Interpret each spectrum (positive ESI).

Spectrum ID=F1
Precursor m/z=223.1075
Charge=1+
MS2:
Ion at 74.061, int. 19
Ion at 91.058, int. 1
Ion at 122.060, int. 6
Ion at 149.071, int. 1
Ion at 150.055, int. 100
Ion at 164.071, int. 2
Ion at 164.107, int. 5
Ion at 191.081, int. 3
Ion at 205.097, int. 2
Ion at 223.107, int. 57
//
Composition C11H15N2O3+; not identified further. Confidence 1.00. Retention time: 23 s.
Fragment ions: 223.107: C11H15N2O3+ (precursor) | 164.107: C10H14NO+ | 150.055: C8H8NO2+ | 122.060: C7H8NO+ | 74.061: C3H8NO+

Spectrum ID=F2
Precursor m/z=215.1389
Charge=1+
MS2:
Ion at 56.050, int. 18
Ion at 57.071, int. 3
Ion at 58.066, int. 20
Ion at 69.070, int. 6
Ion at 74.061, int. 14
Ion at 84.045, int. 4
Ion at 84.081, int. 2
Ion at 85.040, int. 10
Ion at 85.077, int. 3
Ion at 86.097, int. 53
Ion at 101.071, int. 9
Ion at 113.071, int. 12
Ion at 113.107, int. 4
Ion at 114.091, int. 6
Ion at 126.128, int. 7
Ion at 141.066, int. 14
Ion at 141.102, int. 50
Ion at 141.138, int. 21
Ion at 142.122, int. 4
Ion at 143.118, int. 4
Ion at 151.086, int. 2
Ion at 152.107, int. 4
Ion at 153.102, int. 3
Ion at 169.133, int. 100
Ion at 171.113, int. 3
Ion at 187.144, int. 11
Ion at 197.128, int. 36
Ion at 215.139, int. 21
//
Likely formula C10H18N2O3 ([M+H]+, ion C10H19N2O3+). Confidence 0.99. Retention time: 28 s.
Chance of each structure for C10H18N2O3 [M+H]+: CC(C)CC1NC(=O)C(C(C)O)NC1=O (20%) | 3-butan-2-yl-6-(1-hydroxyethyl)piperazine-2,5-dione, CCC(C)C1NC(=O)C(C(C)O)NC1=O (in silico) (8%) | other (72%)
Fragment ions: 215.139: C10H19N2O3+ (precursor) | 197.128: C10H17N2O2+ | 187.144: C9H19N2O2+ | 169.133: C9H17N2O+ | 143.118: C7H15N2O+ | 141.138: C8H17N2+ | 141.102: C7H13N2O+ | 141.066: C6H9N2O2+ | 126.128: C8H16N+ | 114.091: C6H12NO+ | 113.107: C6H13N2+ | 113.071: C5H9N2O+ | 101.071: C4H9N2O+ | 86.097: C5H12N+ | 85.040: C3H5N2O+ | 84.045: C4H6NO+ | 74.061: C3H8NO+ | 69.070: C5H9+ | 58.066: C3H8N+ | 56.050: C3H6N+

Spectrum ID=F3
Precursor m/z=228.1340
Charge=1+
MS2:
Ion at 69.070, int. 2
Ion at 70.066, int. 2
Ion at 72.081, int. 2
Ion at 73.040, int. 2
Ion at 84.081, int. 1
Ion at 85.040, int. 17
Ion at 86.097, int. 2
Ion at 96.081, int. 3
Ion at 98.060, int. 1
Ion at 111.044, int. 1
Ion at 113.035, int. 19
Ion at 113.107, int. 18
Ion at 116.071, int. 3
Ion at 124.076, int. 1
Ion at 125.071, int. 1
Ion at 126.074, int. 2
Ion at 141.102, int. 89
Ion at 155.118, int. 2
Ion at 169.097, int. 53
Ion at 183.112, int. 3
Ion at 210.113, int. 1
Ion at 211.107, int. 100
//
Likely formula C10H17N3O3 ([M+H]+, ion C10H18N3O3+). Confidence 0.90. Retention time: 24 s.
Chance of each structure for C10H17N3O3 [M+H]+: Cordycedipeptide A, CCC(C)C1NC(=O)C(CC(N)=O)NC1=O (39%) | CC(C)CC1NC(=O)C(CC(N)=O)NC1=O (20%) | other (41%)
Fragment ions: 211.107: C10H15N2O3+ | 169.097: C8H13N2O2+ | 141.102: C7H13N2O+ | 113.107: C6H13N2+ | 113.035: C4H5N2O2+ | 85.040: C3H5N2O+

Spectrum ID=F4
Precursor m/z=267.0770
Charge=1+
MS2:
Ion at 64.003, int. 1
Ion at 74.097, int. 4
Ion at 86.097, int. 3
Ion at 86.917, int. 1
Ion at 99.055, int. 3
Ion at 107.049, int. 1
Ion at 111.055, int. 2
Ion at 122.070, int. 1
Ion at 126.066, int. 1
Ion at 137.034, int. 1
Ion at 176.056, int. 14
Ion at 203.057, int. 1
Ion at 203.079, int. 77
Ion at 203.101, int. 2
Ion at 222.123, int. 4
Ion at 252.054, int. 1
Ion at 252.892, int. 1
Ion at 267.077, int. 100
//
Likely formula C10H16N2O3S ([M+Na]+, ion C10H16N2NaO3S+). Another ion of the same compound would help confirm this. Confidence 0.91. Retention time: 28 s.
Fragment ions: 267.077: C10H16N2NaO3S+ (precursor) | 203.079: C9H12N2NaO2+ | 176.056: C7H9N2NaO2+• | 99.055: C4H7N2O+ | 74.097: C4H12N+

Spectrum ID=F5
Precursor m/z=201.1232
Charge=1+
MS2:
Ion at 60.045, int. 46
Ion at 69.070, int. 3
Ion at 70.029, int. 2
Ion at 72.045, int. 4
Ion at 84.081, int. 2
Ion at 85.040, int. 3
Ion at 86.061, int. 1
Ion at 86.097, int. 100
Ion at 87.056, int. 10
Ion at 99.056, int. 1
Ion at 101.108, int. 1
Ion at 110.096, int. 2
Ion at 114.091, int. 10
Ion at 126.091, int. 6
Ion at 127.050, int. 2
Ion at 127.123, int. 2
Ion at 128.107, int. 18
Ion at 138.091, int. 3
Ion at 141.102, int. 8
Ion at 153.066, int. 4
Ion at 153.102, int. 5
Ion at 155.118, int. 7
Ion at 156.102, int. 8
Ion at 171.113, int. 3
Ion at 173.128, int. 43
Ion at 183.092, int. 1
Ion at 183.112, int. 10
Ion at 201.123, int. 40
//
Likely formula C9H16N2O3 ([M+H]+, ion C9H17N2O3+). Class: Carboxylic acids and derivatives. Confidence 0.90. Retention time: 34 s.
Chance of each structure: CC(C)CC1N=C(O)C(CO)N=C1O as [M+H]+ (30%) | Cyclo-(Ile-Ser), CCC(C)C1NC(=O)C(CO)NC1=O as [M+H]+ (14%) | Serylleucine, CC(C)CC(NC(=O)C(N)CO)C(=O)O as [M+H-H2O]+ (5%) | other (51%)
Fragment ions: 201.123: C9H17N2O3+ (precursor) | 183.112: C9H15N2O2+ | 173.128: C8H17N2O2+ | 156.102: C8H14NO2+ | 155.118: C8H15N2O+ | 153.102: C8H13N2O+ | 141.102: C7H13N2O+ | 128.107: C7H14NO+ | 126.091: C7H12NO+ | 114.091: C6H12NO+ | 87.056: C3H7N2O+ | 86.097: C5H12N+ | 60.045: C2H6NO+

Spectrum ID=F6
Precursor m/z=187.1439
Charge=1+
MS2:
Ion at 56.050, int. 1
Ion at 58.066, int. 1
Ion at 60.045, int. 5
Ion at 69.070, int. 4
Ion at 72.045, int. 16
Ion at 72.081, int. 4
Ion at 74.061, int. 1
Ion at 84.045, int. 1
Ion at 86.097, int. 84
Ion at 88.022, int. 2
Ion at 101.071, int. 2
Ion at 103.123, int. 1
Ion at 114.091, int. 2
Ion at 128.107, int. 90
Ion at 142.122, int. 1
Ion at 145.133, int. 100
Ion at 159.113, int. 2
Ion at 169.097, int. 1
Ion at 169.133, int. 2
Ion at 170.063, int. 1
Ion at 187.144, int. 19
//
C9H18N2O2, seen as [M+H]+. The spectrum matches N-(5-acetamidopentyl)acetamide, CC(=O)NCCCCCNC(C)=O (MSI level 2). Retention time: 30 s.
Fragment ions: 187.144: C9H19N2O2+ (precursor) | 145.133: C7H17N2O+ | 128.107: C7H14NO+ from *CCCCCNC(C)=O | 103.123: C5H15N2+ | 86.097: C5H12N+ | 72.045: C3H6NO+ | 69.070: C5H9+ | 60.045: C2H6NO+

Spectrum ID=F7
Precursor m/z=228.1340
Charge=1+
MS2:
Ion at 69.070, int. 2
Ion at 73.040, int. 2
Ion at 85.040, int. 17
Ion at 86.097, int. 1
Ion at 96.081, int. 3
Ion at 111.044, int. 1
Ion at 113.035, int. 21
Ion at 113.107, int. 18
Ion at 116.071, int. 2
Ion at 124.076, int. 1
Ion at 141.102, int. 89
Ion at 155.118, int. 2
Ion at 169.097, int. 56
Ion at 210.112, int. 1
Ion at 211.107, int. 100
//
Likely formula C10H17N3O3 ([M+H]+, ion C10H18N3O3+). Confidence 0.90. Retention time: 30 s.
Chance of each structure for C10H17N3O3 [M+H]+: Cordycedipeptide A, CCC(C)C1NC(=O)C(CC(N)=O)NC1=O (39%) | CC(C)CC1NC(=O)C(CC(N)=O)NC1=O (20%) | other (41%)
Fragment ions: 211.107: C10H15N2O3+ | 169.097: C8H13N2O2+ | 141.102: C7H13N2O+ | 113.107: C6H13N2+ | 113.035: C4H5N2O2+ | 85.040: C3H5N2O+

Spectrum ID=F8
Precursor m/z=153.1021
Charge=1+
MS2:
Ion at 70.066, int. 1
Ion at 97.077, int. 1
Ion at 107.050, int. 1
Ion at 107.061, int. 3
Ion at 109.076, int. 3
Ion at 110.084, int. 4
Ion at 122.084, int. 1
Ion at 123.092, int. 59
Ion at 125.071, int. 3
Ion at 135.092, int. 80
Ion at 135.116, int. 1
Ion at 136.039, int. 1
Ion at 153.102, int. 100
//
Composition C8H13N2O+; not identified further. Confidence 1.00. Retention time: 35 s.
Fragment ions: 153.102: C8H13N2O+ (precursor) | 135.092: C8H11N2+ | 125.071: C6H9N2O+ | 123.092: C7H11N2+

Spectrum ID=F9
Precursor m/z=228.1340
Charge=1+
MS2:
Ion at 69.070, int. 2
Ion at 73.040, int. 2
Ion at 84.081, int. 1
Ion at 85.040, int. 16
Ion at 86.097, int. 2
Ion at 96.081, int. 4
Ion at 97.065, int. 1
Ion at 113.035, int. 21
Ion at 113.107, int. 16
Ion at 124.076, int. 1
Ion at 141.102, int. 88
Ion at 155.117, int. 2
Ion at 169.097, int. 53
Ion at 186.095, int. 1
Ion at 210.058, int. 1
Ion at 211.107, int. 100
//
Likely formula C10H17N3O3 ([M+H]+, ion C10H18N3O3+). Confidence 0.90. Retention time: 35 s.
Chance of each structure for C10H17N3O3 [M+H]+: Cordycedipeptide A, CCC(C)C1NC(=O)C(CC(N)=O)NC1=O (39%) | CC(C)CC1NC(=O)C(CC(N)=O)NC1=O (20%) | other (41%)
Fragment ions: 211.107: C10H15N2O3+ | 169.097: C8H13N2O2+ | 141.102: C7H13N2O+ | 113.107: C6H13N2+ | 113.035: C4H5N2O2+ | 85.040: C3H5N2O+

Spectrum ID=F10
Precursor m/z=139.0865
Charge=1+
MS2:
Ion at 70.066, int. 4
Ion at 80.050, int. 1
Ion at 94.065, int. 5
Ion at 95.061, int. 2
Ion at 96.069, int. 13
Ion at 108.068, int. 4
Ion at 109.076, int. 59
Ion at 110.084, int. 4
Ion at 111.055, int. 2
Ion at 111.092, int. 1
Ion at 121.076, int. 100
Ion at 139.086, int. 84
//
Likely formula C7H10N2O ([M+H]+, ion C7H11N2O+). Confidence 0.93. Retention time: 25 s.
Chance of each structure for C7H10N2O [M+H]+: 2-(3-methylpyrazin-2-yl)ethanol, Cc1nccnc1CCO (30%) | 2-(6-methylpyrazin-2-yl)ethanol, Cc1cncc(CCO)n1 (21%) | 2-(5-methylpyrazin-2-yl)ethanol, Cc1cnc(CCO)cn1 (5%) | 3-(2-methyl-1H-imidazol-5-yl)prop-2-en-1-ol, Cc1ncc(C=CCO)[nH]1 (3%) | other (41%)
Fragment ions: 139.086: C7H11N2O+ (precursor) | 121.076: C7H9N2+ | 109.076: C6H9N2+ | 94.065: C6H8N+

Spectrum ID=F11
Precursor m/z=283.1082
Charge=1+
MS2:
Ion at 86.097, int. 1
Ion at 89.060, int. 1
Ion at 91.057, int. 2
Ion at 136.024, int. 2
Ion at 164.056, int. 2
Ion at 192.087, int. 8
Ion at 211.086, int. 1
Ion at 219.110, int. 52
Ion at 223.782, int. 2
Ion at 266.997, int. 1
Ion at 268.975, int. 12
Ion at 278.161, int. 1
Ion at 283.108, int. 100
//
Likely formula C11H20N2O3S ([M+Na]+, ion C11H20N2NaO3S+). Another ion of the same compound would help confirm this. Confidence 0.91. Retention time: 30 s.
Fragment ions: 283.108: C11H20N2NaO3S+ (precursor) | 219.110: C10H16N2NaO2+

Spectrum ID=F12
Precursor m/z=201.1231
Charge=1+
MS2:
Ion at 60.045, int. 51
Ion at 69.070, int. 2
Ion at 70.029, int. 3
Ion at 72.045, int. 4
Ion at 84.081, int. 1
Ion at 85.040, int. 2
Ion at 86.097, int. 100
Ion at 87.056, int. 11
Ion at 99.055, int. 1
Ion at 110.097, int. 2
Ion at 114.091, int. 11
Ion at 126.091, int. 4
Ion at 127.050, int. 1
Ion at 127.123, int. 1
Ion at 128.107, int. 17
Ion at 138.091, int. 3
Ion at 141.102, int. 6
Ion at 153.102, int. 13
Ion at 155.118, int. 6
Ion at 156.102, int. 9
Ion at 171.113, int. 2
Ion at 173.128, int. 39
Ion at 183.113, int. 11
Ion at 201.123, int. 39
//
Likely formula C9H16N2O3 ([M+H]+, ion C9H17N2O3+). Confidence 0.90. Retention time: 29 s.
Chance of each structure: CC(C)CC1N=C(O)C(CO)N=C1O as [M+H]+ (30%) | Cyclo-(Ile-Ser), CCC(C)C1NC(=O)C(CO)NC1=O as [M+H]+ (14%) | Serylleucine, CC(C)CC(NC(=O)C(N)CO)C(=O)O as [M+H-H2O]+ (5%) | other (51%)
Fragment ions: 201.123: C9H17N2O3+ (precursor) | 183.113: C9H15N2O2+ | 173.128: C8H17N2O2+ | 156.102: C8H14NO2+ | 155.118: C8H15N2O+ | 153.102: C8H13N2O+ | 141.102: C7H13N2O+ | 128.107: C7H14NO+ | 126.091: C7H12NO+ | 114.091: C6H12NO+ | 87.056: C3H7N2O+ | 86.097: C5H12N+ | 60.045: C2H6NO+

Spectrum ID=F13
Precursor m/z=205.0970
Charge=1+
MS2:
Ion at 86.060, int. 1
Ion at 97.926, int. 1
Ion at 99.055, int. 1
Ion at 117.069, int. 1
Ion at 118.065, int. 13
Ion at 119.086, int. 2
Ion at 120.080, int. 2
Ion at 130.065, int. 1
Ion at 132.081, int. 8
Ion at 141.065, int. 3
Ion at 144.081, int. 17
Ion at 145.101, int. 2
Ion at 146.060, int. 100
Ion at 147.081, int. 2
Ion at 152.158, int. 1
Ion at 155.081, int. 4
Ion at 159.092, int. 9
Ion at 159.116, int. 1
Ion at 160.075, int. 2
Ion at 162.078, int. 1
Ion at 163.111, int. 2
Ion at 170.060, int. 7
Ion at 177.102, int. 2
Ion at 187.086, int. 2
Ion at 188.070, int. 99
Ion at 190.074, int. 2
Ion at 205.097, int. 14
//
[M+H]+, C11H12N2O2, NC(Cc1c[nH]c2ccccc12)C(=O)O, Tryptophan [level 2] The isomer O=C(O)CNCc1c[nH]c2ccccc12 fits about as well. Retention time: 32 s.
Fragment ions: 205.097: C11H13N2O2+ (precursor) | 188.070: C11H10NO2+ | 170.060: C11H8NO+ | 160.075: C10H10NO+ | 159.092: C10H11N2+ | 146.060: C9H8NO+ | 144.081: C10H10N+ | 132.081: C9H10N+ | 130.065: C9H8N+ | 118.065: C8H8N+

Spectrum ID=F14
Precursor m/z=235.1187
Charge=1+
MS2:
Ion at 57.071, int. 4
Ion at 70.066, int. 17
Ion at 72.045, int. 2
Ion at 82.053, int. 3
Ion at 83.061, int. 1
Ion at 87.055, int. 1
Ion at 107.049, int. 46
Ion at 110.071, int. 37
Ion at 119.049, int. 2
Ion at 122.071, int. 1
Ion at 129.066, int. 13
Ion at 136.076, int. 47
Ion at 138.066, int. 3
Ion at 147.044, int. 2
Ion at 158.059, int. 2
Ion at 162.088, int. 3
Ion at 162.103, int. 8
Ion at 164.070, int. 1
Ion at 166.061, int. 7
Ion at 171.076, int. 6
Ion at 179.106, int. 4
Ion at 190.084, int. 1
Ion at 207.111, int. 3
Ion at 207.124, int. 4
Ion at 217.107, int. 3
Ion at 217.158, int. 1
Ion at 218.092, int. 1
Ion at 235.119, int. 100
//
Composition C11H15N4O2+; not identified further. Confidence 1.00. Retention time: 23 s.
Fragment ions: 235.119: C11H15N4O2+ (precursor) | 207.124: C10H15N4O+ | 166.061: C7H8N3O2+ | 162.103: C9H12N3+ | 158.059: C10H8NO+ | 138.066: C6H8N3O+ | 136.076: C8H10NO+ | 129.066: C5H9N2O2+ | 110.071: C5H8N3+ | 107.049: C7H7O+ | 70.066: C4H8N+ | 57.071: C4H9+

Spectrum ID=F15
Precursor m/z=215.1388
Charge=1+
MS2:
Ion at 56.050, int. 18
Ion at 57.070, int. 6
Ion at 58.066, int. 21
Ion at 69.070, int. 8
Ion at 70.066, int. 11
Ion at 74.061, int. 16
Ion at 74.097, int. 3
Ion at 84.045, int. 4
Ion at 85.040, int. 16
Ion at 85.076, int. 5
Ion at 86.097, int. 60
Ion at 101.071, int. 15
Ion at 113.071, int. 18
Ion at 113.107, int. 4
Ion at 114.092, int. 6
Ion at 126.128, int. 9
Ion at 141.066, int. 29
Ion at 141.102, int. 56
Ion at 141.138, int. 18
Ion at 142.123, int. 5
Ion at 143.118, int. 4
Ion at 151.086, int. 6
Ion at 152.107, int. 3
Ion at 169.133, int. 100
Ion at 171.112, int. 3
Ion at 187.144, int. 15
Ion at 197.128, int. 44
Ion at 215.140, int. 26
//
Likely formula C10H18N2O3 ([M+H]+, ion C10H19N2O3+). Confidence 0.99. Retention time: 33 s.
Chance of each structure for C10H18N2O3 [M+H]+: CC(C)CC1NC(=O)C(C(C)O)NC1=O (20%) | 3-butan-2-yl-6-(1-hydroxyethyl)piperazine-2,5-dione, CCC(C)C1NC(=O)C(C(C)O)NC1=O (in silico) (8%) | other (72%)
Fragment ions: 215.140: C10H19N2O3+ (precursor) | 197.128: C10H17N2O2+ | 187.144: C9H19N2O2+ | 169.133: C9H17N2O+ | 151.086: C8H11N2O+ | 142.123: C8H16NO+ | 141.138: C8H17N2+ | 141.102: C7H13N2O+ | 141.066: C6H9N2O2+ | 126.128: C8H16N+ | 114.092: C6H12NO+ | 113.107: C6H13N2+ | 113.071: C5H9N2O+ | 101.071: C4H9N2O+ | 86.097: C5H12N+ | 85.076: C4H9N2+ | 85.040: C3H5N2O+ | 84.045: C4H6NO+ | 74.061: C3H8NO+ | 70.066: C4H8N+ | 69.070: C5H9+ | 58.066: C3H8N+ | 57.070: C4H9+ | 56.050: C3H6N+

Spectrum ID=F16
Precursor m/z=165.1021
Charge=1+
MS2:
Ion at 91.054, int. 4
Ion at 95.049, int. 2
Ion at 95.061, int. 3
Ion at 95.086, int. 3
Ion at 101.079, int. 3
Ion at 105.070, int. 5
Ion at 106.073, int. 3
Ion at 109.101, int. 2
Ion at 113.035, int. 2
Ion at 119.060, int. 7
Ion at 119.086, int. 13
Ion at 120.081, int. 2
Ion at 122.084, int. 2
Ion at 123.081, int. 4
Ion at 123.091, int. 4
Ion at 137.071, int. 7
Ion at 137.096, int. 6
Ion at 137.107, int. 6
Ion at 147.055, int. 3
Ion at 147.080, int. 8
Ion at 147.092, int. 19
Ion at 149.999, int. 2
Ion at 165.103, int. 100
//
Composition C9H13N2O+; not identified further. Confidence 0.99. Retention time: 34 s.
Fragment ions: 165.103: C9H13N2O+ (precursor) | 147.092: C9H11N2+ | 137.107: C8H13N2+ | 137.071: C7H9N2O+ | 123.091: C7H11N2+ | 123.081: C8H11O+ | 120.081: C8H10N+ | 119.060: C7H7N2+ | 109.101: C8H13+ | 105.070: C8H9+ | 95.086: C7H11+ | 95.061: C5H7N2+ | 95.049: C6H7O+ | 91.054: C7H7+

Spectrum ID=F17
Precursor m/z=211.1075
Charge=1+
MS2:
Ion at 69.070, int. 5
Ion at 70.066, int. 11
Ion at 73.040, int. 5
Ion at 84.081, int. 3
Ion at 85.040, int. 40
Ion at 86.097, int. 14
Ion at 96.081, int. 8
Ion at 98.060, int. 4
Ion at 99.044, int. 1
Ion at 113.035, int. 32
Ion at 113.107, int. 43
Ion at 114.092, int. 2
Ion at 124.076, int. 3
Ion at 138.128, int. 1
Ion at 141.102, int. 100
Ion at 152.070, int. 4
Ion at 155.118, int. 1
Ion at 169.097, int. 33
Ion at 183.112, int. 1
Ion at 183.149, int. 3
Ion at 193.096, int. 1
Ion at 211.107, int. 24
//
Composition C10H15N2O3+; not identified further. Confidence 0.99. Retention time: 33 s.
Fragment ions: 211.107: C10H15N2O3+ (precursor) | 169.097: C8H13N2O2+ | 141.102: C7H13N2O+ | 113.107: C6H13N2+ | 113.035: C4H5N2O2+ | 96.081: C6H10N+ | 86.097: C5H12N+ | 85.040: C3H5N2O+ | 73.040: C2H5N2O+ | 70.066: C4H8N+ | 69.070: C5H9+

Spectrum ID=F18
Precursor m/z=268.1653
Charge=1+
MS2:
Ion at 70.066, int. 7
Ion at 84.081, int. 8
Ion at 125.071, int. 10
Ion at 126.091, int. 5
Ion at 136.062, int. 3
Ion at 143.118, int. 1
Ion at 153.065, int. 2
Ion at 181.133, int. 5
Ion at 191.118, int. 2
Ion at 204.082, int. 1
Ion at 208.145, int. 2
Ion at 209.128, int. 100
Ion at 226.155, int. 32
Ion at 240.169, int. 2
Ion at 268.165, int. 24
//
Likely formula C13H21N3O3 ([M+H]+, ion C13H22N3O3+). Confidence 0.94. Retention time: 34 s.
Chance of each structure for C13H21N3O3 [M+H]+: CC(=O)NCCCCC1NC(=O)C2CCCN2C1=O (in silico) (21%) | other (79%)
Fragment ions: 268.165: C13H22N3O3+ (precursor) | 226.155: C11H20N3O2+ | 209.128: C11H17N2O2+ | 181.133: C10H17N2O+ | 126.091: C7H12NO+ | 125.071: C6H9N2O+ | 84.081: C5H10N+ | 70.066: C4H8N+

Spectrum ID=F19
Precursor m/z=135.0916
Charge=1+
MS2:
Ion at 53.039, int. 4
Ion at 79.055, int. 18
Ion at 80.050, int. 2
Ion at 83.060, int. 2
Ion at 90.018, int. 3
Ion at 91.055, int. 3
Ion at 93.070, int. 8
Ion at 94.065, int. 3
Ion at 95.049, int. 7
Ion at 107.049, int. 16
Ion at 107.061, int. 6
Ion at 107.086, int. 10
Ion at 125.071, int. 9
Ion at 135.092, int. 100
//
Composition C8H11N2+; not identified further. Confidence 0.99. Retention time: 35 s.
Fragment ions: 135.092: C8H11N2+ (precursor) | 107.061: C6H7N2+ | 94.065: C6H8N+ | 93.070: C7H9+ | 91.055: C7H7+ | 83.060: C4H7N2+ | 80.050: C5H6N+ | 79.055: C6H7+ | 53.039: C4H5+

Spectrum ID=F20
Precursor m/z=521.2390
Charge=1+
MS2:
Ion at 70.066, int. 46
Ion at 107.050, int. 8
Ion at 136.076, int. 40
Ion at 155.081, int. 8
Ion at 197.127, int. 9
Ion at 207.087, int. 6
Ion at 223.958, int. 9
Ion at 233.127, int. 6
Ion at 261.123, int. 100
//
Composition C28H33N4O6+; not identified further. Confidence 1.00. Retention time: 35 s.
Fragment ions: 261.123: C14H17N2O3+ | 155.081: C7H11N2O2+ | 136.076: C8H10NO+ | 107.050: C7H7O+ | 70.066: C4H8N+

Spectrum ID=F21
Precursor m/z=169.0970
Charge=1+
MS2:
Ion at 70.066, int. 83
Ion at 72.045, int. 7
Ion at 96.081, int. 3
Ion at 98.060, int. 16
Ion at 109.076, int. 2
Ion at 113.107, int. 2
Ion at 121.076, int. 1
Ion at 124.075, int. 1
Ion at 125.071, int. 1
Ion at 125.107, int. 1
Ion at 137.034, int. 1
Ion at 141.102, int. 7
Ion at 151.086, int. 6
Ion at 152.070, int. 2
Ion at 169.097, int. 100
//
Composition C8H13N2O2+; not identified further. May be an in-source fragment. Confidence 1.00. Retention time: 23 s.
Fragment ions: 169.097: C8H13N2O2+ (precursor) | 151.086: C8H11N2O+ | 141.102: C7H13N2O+ | 98.060: C5H8NO+ | 72.045: C3H6NO+ | 70.066: C4H8N+

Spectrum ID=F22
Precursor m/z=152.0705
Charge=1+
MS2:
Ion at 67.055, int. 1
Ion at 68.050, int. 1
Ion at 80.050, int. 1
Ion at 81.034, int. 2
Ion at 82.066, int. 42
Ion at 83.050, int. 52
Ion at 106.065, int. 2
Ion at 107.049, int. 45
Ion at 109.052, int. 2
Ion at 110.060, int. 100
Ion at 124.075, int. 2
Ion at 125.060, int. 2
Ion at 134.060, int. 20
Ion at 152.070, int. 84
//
Composition C8H10NO2+; not identified further. Confidence 1.00. Retention time: 28 s.
Fragment ions: 152.070: C8H10NO2+ (precursor) | 134.060: C8H8NO+ | 110.060: C6H8NO+ | 107.049: C7H7O+ | 83.050: C5H7O+ | 82.066: C5H8N+

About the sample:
Source: Streptomyces sp.
MS platform: Q Exactive HF
Project: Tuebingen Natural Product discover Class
Keywords: Natural compounds, Streptomyces
Accession: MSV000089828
